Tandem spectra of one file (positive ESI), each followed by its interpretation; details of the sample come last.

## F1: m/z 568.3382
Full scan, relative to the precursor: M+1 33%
strong (>30%): 184.0729 [C5H15NO4P+]
medium (5-30%): 104.1072 [C5H14NO+]
weak (<5%): 568.3380 [C30H51NO7P+ precursor] 550.3281 124.9995 86.0968 [C5H12N+]
-> LPC 22:6, C30H50NO7P, [M+H]+; lysophosphatidylcholine by its class-specific fragments. Elutes at 1.6 min. Collision energy 25.

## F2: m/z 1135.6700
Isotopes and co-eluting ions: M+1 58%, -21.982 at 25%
strong (>30%): 568.3381 184.0728 [C5H15NO4P+]
medium (5-30%): 104.1071 [C5H14NO+]
weak (<5%): 1135.6681 [C60H101N2O14P2+ precursor] 550.3273 198.0886 124.9996 86.0967
-> Ion formula C60H101N2O14P2+; adduct and structure open. Elutes at 1.6 min. Collision energy 25.

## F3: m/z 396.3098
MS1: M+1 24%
strong (>30%): 396.3097 [C23H42NO4+ precursor] 85.0288 [C4H5O2+]
medium (5-30%): 379.3043 337.2358 239.1483 235.2048 133.0857 89.0600
weak (<5%): 253.2149 229.2154 217.1946 [C16H25+ (C7H17NO4 lost)] 195.1220 193.1944 185.1895 177.1112 157.0493 151.0961 144.1014 [C7H14NO2+] 141.1633 123.1164 111.1167 109.1010 99.0809 97.1013 95.0858 [C7H11+] 85.1016 [C6H13+] 83.0860 [C6H11+] 81.0703 [C6H9+]
-> Fragments are those of a acylcarnitine. Mass fits CAR 16:2, C23H41NO4, as [M+H]+. Elutes at 1.6 min. Collision energy 25.

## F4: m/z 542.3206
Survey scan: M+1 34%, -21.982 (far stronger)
strong (>30%): 542.3203 [C26H50NNaO7P+ precursor] 483.2472 [C23H41NaO7P+ (C3H9N lost)] 337.2726 [C19H38NaO3+] 146.9814 [C2H5NaO4P+]
medium (5-30%): 359.2547 [C21H36NaO3+ (C5H14NO4P lost)] 184.0730 104.1072 [C5H14NO+] 86.0968 [C5H12N+]
weak (<5%): 503.1850 164.9918 95.0859 81.0702
-> Likely formula C26H50NO7P ([M+Na]+, ion C26H50NNaO7P+). Class: Glycerophospholipids. Elutes at 1.6 min. Collision energy 25.

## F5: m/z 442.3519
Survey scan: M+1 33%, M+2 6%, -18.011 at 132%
strong (>30%): 442.3513 [C25H48NO5+ precursor] 85.0288 [C4H5O2+]
medium (5-30%): 145.0492 [C6H9O4+]
weak (<5%): 383.2775 263.2361 245.2254 239.2365 221.2258 144.1016 [C7H14NO2+] 123.1169 111.1168 109.1017 103.0392 [C4H7O3+] 97.1013 95.0858 83.0859 81.0702
-> [M+H]+ of CAR 18:1;O, C25H47NO5 (rule-based lipid annotation). Elutes at 1.6 min. Collision energy 25.

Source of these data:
Organism: Mus musculus
Instrument: Thermo Q Exactive Plus Orbitrap
This injection: time: 3 h NAC; genotype: wild type; method: positive mode, reversed phase C18; material: liver; treatment: 24 h fasting then N-acetylcysteine; chromatography: Reversed phase; ACQUITY UPLC CSH C18 (100 x 2.1mm,1.7um)
Project: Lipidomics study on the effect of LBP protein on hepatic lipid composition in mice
